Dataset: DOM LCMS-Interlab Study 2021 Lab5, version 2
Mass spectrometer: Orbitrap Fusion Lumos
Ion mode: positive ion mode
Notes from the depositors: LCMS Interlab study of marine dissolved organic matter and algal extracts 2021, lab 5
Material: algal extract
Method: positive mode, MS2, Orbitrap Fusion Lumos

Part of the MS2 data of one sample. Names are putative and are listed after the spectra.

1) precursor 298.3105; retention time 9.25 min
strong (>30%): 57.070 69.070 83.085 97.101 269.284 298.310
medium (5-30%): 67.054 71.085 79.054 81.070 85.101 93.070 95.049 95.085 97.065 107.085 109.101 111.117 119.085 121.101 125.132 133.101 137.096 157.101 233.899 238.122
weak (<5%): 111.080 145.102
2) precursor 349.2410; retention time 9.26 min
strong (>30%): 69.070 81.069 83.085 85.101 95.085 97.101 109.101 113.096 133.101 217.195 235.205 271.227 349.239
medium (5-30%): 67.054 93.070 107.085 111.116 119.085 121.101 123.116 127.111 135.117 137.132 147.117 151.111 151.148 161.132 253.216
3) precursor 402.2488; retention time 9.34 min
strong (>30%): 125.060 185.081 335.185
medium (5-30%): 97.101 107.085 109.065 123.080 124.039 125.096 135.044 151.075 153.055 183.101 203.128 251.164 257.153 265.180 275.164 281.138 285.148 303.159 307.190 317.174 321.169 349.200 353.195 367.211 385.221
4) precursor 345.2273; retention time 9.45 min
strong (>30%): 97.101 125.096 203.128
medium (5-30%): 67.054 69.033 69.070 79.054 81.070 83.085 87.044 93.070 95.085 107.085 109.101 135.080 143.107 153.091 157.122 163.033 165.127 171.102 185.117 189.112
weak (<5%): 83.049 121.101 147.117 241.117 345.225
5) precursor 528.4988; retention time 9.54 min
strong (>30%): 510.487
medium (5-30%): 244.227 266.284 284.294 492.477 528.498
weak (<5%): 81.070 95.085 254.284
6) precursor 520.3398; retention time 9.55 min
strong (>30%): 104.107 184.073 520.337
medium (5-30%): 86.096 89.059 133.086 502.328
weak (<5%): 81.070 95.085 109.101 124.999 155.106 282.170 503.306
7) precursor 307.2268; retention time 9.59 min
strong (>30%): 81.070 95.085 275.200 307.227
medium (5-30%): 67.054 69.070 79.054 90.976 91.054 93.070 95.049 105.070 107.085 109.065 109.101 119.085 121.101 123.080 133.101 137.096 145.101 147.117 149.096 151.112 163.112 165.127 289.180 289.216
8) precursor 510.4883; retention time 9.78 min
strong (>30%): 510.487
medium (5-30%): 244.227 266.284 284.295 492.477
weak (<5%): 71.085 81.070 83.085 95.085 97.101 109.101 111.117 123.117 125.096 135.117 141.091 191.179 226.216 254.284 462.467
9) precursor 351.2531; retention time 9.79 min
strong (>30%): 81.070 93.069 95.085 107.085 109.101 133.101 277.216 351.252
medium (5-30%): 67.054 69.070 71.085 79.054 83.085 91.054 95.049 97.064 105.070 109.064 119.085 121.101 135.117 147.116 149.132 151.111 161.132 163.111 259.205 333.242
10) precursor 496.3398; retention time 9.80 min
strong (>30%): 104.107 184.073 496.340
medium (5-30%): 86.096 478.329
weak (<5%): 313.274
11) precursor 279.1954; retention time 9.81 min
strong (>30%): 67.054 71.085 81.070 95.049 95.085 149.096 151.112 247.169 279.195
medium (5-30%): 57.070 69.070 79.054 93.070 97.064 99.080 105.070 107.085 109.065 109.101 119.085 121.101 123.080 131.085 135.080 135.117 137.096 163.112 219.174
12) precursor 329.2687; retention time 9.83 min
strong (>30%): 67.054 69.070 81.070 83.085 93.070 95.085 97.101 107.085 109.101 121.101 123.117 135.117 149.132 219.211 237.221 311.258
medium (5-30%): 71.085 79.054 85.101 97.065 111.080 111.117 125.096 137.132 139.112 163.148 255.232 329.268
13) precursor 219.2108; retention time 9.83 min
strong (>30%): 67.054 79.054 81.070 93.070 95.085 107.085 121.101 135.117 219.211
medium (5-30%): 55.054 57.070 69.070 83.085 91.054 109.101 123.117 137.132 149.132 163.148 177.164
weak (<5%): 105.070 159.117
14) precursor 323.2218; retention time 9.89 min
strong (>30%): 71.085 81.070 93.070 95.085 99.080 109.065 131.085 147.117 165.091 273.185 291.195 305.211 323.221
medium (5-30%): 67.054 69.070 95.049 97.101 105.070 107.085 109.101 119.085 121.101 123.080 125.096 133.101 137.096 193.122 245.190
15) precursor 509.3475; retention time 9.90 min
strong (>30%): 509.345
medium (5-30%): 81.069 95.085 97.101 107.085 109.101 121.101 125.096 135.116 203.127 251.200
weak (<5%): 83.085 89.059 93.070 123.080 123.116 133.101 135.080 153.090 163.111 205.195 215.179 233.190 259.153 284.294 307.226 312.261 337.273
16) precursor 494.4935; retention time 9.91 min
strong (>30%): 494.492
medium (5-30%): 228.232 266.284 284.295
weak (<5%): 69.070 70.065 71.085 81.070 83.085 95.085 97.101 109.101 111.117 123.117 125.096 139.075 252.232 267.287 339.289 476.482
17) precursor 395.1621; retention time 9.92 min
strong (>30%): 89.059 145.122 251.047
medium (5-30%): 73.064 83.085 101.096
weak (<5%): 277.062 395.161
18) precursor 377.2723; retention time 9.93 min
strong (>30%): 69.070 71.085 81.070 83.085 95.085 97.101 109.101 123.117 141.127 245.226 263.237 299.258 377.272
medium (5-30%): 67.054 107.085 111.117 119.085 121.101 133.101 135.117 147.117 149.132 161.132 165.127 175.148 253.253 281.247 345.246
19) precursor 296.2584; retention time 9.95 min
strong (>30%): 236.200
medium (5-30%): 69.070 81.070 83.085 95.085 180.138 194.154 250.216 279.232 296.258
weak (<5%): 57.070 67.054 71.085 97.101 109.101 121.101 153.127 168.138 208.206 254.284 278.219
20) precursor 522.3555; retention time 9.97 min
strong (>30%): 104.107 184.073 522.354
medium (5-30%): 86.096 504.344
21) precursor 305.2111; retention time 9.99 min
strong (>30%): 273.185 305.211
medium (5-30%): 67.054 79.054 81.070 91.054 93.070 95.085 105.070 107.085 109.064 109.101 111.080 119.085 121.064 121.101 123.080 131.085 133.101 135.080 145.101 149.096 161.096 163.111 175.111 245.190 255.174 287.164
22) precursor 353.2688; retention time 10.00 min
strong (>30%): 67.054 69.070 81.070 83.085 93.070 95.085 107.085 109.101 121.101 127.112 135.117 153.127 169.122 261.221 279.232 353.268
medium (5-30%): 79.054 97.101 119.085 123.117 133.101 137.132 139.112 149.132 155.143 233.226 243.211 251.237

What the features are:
1 (298.3105): The ion is C19H40NO+.
Peak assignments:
  298.310 C19H40NO+ precursor
  269.284 C18H37O+ loss of CH3N
  125.132 C9H17+
  121.101 C9H13+
  111.117 C8H15+
  111.080 C7H11O+
  109.101 C8H13+
  107.085 C8H11+
  97.101 C7H13+
  97.065 C6H9O+
  95.085 C7H11+
  93.070 C7H9+
  85.101 C6H13+
  83.085 C6H11+
  81.070 C6H9+
  79.054 C6H7+
  71.085 C5H11+
  69.070 C5H9+
  67.054 C5H7+
  57.070 C4H9+
2 (349.2410): Level 4: C18H36O4S | [M+H]+.
Peak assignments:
  349.239 C18H37O4S+ precursor
  271.227 C16H31O3+ loss of C2H6OS
  253.216 C16H29O2+ loss of C2H8O2S
  235.205 C16H27O+
  217.195 C16H25+
  161.132 C12H17+
  151.148 C11H19+
  151.111 C10H15O+
  147.117 C11H15+
  137.132 C10H17+
  135.117 C10H15+
  133.101 C10H13+
  127.111 C8H15O+
  123.116 C9H15+
  121.101 C9H13+
  119.085 C9H11+
  113.096 C7H13O+
  111.116 C8H15+
  109.101 C8H13+
  107.085 C8H11+
  97.101 C7H13+
  95.085 C7H11+
  93.070 C7H9+
  85.101 C6H13+
  83.085 C6H11+
  81.069 C6H9+
  69.070 C5H9+
  67.054 C5H7+
3 (402.2488): Likely formula C20H32O7 ([M+NH4]+, ion C20H36NO7+).
Peak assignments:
  385.221 C20H33O7+ loss of NH3
  367.211 C20H31O6+ loss of H2O + NH3
  353.195 C19H29O6+ loss of CH7NO
  349.200 C20H29O5+ loss of 2 H2O + NH3
  335.185 C19H27O5+ loss of CH9NO2
  321.169 C18H25O5+ loss of C2H11NO2
  317.174 C19H25O4+ loss of CH11NO3
  307.190 C18H27O4+ loss of C2H9NO3
  303.159 C18H23O4+ loss of C2H13NO3
  285.148 C18H21O3+
  275.164 C17H23O3+
  265.180 C16H25O3+
  257.153 C17H21O2+
  251.164 C15H23O3+
  203.128 C10H19O4+
  185.081 C9H13O4+
  183.101 C10H15O3+
  153.055 C8H9O3+
  151.075 C9H11O2+
  135.044 C8H7O2+
  125.096 C8H13O+
  125.060 C7H9O2+
  123.080 C8H11O+
  109.065 C7H9O+
  107.085 C8H11+
  97.101 C7H13+
4 (345.2273): Likely formula C18H32O6 ([M+H]+, ion C18H33O6+).
Peak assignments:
  345.225 C18H33O6+ precursor
  203.128 C10H19O4+
  189.112 C9H17O4+
  185.117 C10H17O3+
  171.102 C9H15O3+
  165.127 C11H17O+
  157.122 C9H17O2+
  153.091 C9H13O2+
  147.117 C11H15+
  143.107 C8H15O2+
  135.080 C9H11O+
  125.096 C8H13O+
  121.101 C9H13+
  109.101 C8H13+
  107.085 C8H11+
  97.101 C7H13+
  95.085 C7H11+
  93.070 C7H9+
  87.044 C4H7O2+
  83.085 C6H11+
  83.049 C5H7O+
  81.070 C6H9+
  79.054 C6H7+
  69.070 C5H9+
  69.033 C4H5O+
  67.054 C5H7+
5 (528.4988): The ion is C32H66NO4+. Class: Sphingolipids.
Peak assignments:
  528.498 C32H66NO4+ precursor
  510.487 C32H64NO3+ loss of H2O
  492.477 C32H62NO2+ loss of 2 H2O
  284.294 C18H38NO+
  266.284 C18H36N+
  244.227 C14H30NO2+
  95.085 C7H11+
6 (520.3398): lysophosphatidylcholine; LPC 18:2; C26H50NO7P; [M+H]+. Double-bond position and branching are not determined.
Peak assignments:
  520.337 C26H51NO7P+ precursor
  502.328 C26H49NO6P+ loss of H2O
  184.073 C5H15NO4P+
  104.107 C5H14NO+
  86.096 C5H12N+
7 (307.2268): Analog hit: FA 18:3;O2 | [M+H-H2O]+ | delta +14.0157 | +CH2. Ion formula C19H31O3+. Reads as one more CH2 (methylated form or homolog). Treat the relationship as a lead only.
Peak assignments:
  307.227 C19H31O3+ precursor
  289.216 C19H29O2+ loss of H2O
  275.200 C18H27O2+ loss of CH4O
  165.127 C11H17O+
  163.112 C11H15O+
  151.112 C10H15O+
  149.096 C10H13O+
  147.117 C11H15+
  145.101 C11H13+
  137.096 C9H13O+
  133.101 C10H13+
  123.080 C8H11O+
  121.101 C9H13+
  119.085 C9H11+
  109.101 C8H13+
  109.065 C7H9O+
  107.085 C8H11+
  105.070 C8H9+
  95.085 C7H11+
  95.049 C6H7O+
  93.070 C7H9+
  91.054 C7H7+
  81.070 C6H9+
  79.054 C6H7+
  69.070 C5H9+
  67.054 C5H7+
8 (510.4883): The ion is C32H64NO3+. Class: Sphingolipids.
Peak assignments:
  510.487 C32H64NO3+ precursor
  492.477 C32H62NO2+ loss of H2O
  462.467 C31H60NO+ loss of CH4O2
  284.295 C18H38NO+
  266.284 C18H36N+
  254.284 C17H36N+
  244.227 C14H30NO2+
  226.216 C14H28NO+
  135.117 C10H15+
  125.096 C8H13O+
  123.117 C9H15+
  111.117 C8H15+
  109.101 C8H13+
  97.101 C7H13+
  95.085 C7H11+
  83.085 C6H11+
  81.070 C6H9+
  71.085 C5H11+
9 (351.2531): The ion is C21H35O4+.
Peak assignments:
  351.252 C21H35O4+ precursor
  333.242 C21H33O3+ loss of H2O
  277.216 C18H29O2+ loss of C3H6O2
  259.205 C18H27O+ loss of C3H8O3
  163.111 C11H15O+
  161.132 C12H17+
  151.111 C10H15O+
  149.132 C11H17+
  147.116 C11H15+
  135.117 C10H15+
  133.101 C10H13+
  121.101 C9H13+
  119.085 C9H11+
  109.101 C8H13+
  109.064 C7H9O+
  107.085 C8H11+
  105.070 C8H9+
  97.064 C6H9O+
  95.085 C7H11+
  95.049 C6H7O+
  93.069 C7H9+
  91.054 C7H7+
  83.085 C6H11+
  81.070 C6H9+
  79.054 C6H7+
  71.085 C5H11+
  69.070 C5H9+
  67.054 C5H7+
10 (496.3398): [M+H]+ of LPC 16:0, C24H50NO7P (rule-based lipid annotation).
Peak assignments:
  496.340 C24H51NO7P+ precursor
  478.329 C24H49NO6P+ loss of H2O
  184.073 C5H15NO4P+
  104.107 C5H14NO+
  86.096 C5H12N+
11 (279.1954): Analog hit: FA 18:3;O | [M+H]+ | delta -16.0313 | -CH4. Ion C17H27O3+, neutral C17H26O3. Treat the relationship as a lead only.
Peak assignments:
  279.195 C17H27O3+ precursor
  163.112 C11H15O+
  151.112 C10H15O+
  149.096 C10H13O+
  135.117 C10H15+
  135.080 C9H11O+
  131.085 C10H11+
  123.080 C8H11O+
  121.101 C9H13+
  119.085 C9H11+
  109.101 C8H13+
  109.065 C7H9O+
  107.085 C8H11+
  105.070 C8H9+
  99.080 C6H11O+
  97.064 C6H9O+
  95.085 C7H11+
  95.049 C6H7O+
  93.070 C7H9+
  81.070 C6H9+
  79.054 C6H7+
  71.085 C5H11+
  69.070 C5H9+
  67.054 C5H7+
  57.070 C4H9+
12 (329.2687): The ion is C19H37O4+. Class: Glycerolipids.
Peak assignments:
  329.268 C19H37O4+ precursor
  311.258 C19H35O3+ loss of H2O
  255.232 C16H31O2+ loss of C3H6O2
  237.221 C16H29O+ loss of C3H8O3
  219.211 C16H27+
  163.148 C12H19+
  149.132 C11H17+
  139.112 C9H15O+
  137.132 C10H17+
  135.117 C10H15+
  125.096 C8H13O+
  123.117 C9H15+
  121.101 C9H13+
  111.117 C8H15+
  111.080 C7H11O+
  109.101 C8H13+
  107.085 C8H11+
  97.101 C7H13+
  97.065 C6H9O+
  95.085 C7H11+
  93.070 C7H9+
  85.101 C6H13+
  83.085 C6H11+
  81.070 C6H9+
  79.054 C6H7+
  71.085 C5H11+
  69.070 C5H9+
  67.054 C5H7+
13 (219.2108): The ion is C16H27+. Possibly formed in the source.
Peak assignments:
  219.211 C16H27+ precursor
  177.164 C13H21+ loss of C3H6
  163.148 C12H19+ loss of C4H8
  149.132 C11H17+ loss of C5H10
  137.132 C10H17+ loss of C6H10
  135.117 C10H15+ loss of C6H12
  123.117 C9H15+ loss of C7H12
  121.101 C9H13+ loss of C7H14
  109.101 C8H13+
  107.085 C8H11+
  95.085 C7H11+
  93.070 C7H9+
  91.054 C7H7+
  83.085 C6H11+
  81.070 C6H9+
  79.054 C6H7+
  69.070 C5H9+
  67.054 C5H7+
  57.070 C4H9+
  55.054 C4H7+
14 (323.2218): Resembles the [M+H-H2O]+ spectrum of FA 18:3;O2 (m/z 293.2111); the precursor differs by +CH2O. Ion formula C19H31O4+. Treat the relationship as a lead only.
Peak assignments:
  323.221 C19H31O4+ precursor
  305.211 C19H29O3+ loss of H2O
  193.122 C12H17O2+
  165.091 C10H13O2+
  147.117 C11H15+
  137.096 C9H13O+
  133.101 C10H13+
  131.085 C10H11+
  125.096 C8H13O+
  123.080 C8H11O+
  121.101 C9H13+
  119.085 C9H11+
  109.101 C8H13+
  109.065 C7H9O+
  107.085 C8H11+
  105.070 C8H9+
  99.080 C6H11O+
  97.101 C7H13+
  95.085 C7H11+
  95.049 C6H7O+
  93.070 C7H9+
  81.070 C6H9+
  69.070 C5H9+
  67.054 C5H7+
15 (509.3475): Best ion formula, uncertain: C29H49O7+.
Peak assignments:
  509.345 C29H49O7+ precursor
  337.273 C21H37O3+
  307.226 C19H31O3+
  259.153 C13H23O5+
  251.200 C16H27O2+
  233.190 C16H25O+
  215.179 C16H23+
  205.195 C15H25+
  203.127 C10H19O4+
  163.111 C11H15O+
  153.090 C9H13O2+
  135.116 C10H15+
  135.080 C9H11O+
  133.101 C10H13+
  125.096 C8H13O+
  123.116 C9H15+
  123.080 C8H11O+
  121.101 C9H13+
  109.101 C8H13+
  107.085 C8H11+
  97.101 C7H13+
  95.085 C7H11+
  93.070 C7H9+
  83.085 C6H11+
  81.069 C6H9+
16 (494.4935): The ion is C32H64NO2+. Possibly formed in the source.
Peak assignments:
  494.492 C32H64NO2+ precursor
  476.482 C32H62NO+ loss of H2O
  284.295 C18H38NO+
  266.284 C18H36N+
  228.232 C14H30NO+
  123.117 C9H15+
  109.101 C8H13+
  97.101 C7H13+
  95.085 C7H11+
  83.085 C6H11+
  81.070 C6H9+
  71.085 C5H11+
  69.070 C5H9+
17 (395.1621): Likely formula C20H27O6P ([M+H]+, ion C20H28O6P+). Class: Organic phosphoric acids and derivatives.
Peak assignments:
  395.161 C20H28O6P+ precursor
  251.047 C12H12O4P+
  145.122 C8H17O2+
  101.096 C6H13O+
  89.059 C4H9O2+
  83.085 C6H11+
  73.064 C4H9O+
Ranked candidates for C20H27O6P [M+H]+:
  CCCCOCCOCCOP(=O)(Oc1ccccc1)Oc1ccccc1 (in silico): 0.20
  something else: 0.80
18 (377.2723): Best formula C20H40O4S as [M+H]+; not identified further.
Peak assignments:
  377.272 C20H41O4S+ precursor
  345.246 C19H37O3S+ loss of CH4O
  299.258 C18H35O3+ loss of C2H6OS
  281.247 C18H33O2+ loss of C2H8O2S
  263.237 C18H31O+
  253.253 C17H33O+
  245.226 C18H29+
  175.148 C13H19+
  165.127 C11H17O+
  161.132 C12H17+
  149.132 C11H17+
  147.117 C11H15+
  141.127 C9H17O+
  135.117 C10H15+
  133.101 C10H13+
  123.117 C9H15+
  121.101 C9H13+
  119.085 C9H11+
  111.117 C8H15+
  109.101 C8H13+
  107.085 C8H11+
  97.101 C7H13+
  95.085 C7H11+
  83.085 C6H11+
  81.070 C6H9+
  71.085 C5H11+
  69.070 C5H9+
  67.054 C5H7+
19 (296.2584): The ion is C18H34NO2+.
Peak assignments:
  296.258 C18H34NO2+ precursor
  279.232 C18H31O2+ loss of NH3
  250.216 C16H28NO+ loss of C2H6O
  236.200 C15H26NO+ loss of C3H8O
  208.206 C14H26N+ loss of C4H8O2
  194.154 C12H20NO+
  180.138 C11H18NO+
  109.101 C8H13+
  97.101 C7H13+
  95.085 C7H11+
  83.085 C6H11+
  81.070 C6H9+
  69.070 C5H9+
  57.070 C4H9+
20 (522.3555): Lipid: LPC 18:1 (C26H52NO7P, [M+H]+).
Peak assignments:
  522.354 C26H53NO7P+ precursor
  504.344 C26H51NO6P+ loss of H2O
  184.073 C5H15NO4P+
  104.107 C5H14NO+
  86.096 C5H12N+
21 (305.2111): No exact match. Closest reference: FA 18:3;O2 ([M+H-H2O]+ 293.2111), shifted by +12.0000 (+C). Ion formula C19H29O3+. Treat the relationship as a lead only.
Peak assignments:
  305.211 C19H29O3+ precursor
  175.111 C12H15O+
  163.111 C11H15O+
  161.096 C11H13O+
  149.096 C10H13O+
  145.101 C11H13+
  135.080 C9H11O+
  133.101 C10H13+
  131.085 C10H11+
  123.080 C8H11O+
  121.101 C9H13+
  121.064 C8H9O+
  119.085 C9H11+
  111.080 C7H11O+
  109.101 C8H13+
  109.064 C7H9O+
  107.085 C8H11+
  105.070 C8H9+
  95.085 C7H11+
  93.070 C7H9+
  91.054 C7H7+
  81.070 C6H9+
  79.054 C6H7+
  67.054 C5H7+
22 (353.2688): The ion is C21H37O4+.
Peak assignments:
  353.268 C21H37O4+ precursor
  279.232 C18H31O2+ loss of C3H6O2
  261.221 C18H29O+ loss of C3H8O3
  251.237 C17H31O+
  243.211 C18H27+
  233.226 C17H29+
  169.122 C10H17O2+
  155.143 C10H19O+
  153.127 C10H17O+
  149.132 C11H17+
  139.112 C9H15O+
  137.132 C10H17+
  135.117 C10H15+
  133.101 C10H13+
  127.112 C8H15O+
  123.117 C9H15+
  121.101 C9H13+
  119.085 C9H11+
  109.101 C8H13+
  107.085 C8H11+
  97.101 C7H13+
  95.085 C7H11+
  93.070 C7H9+
  83.085 C6H11+
  81.070 C6H9+
  79.054 C6H7+
  69.070 C5H9+
  67.054 C5H7+
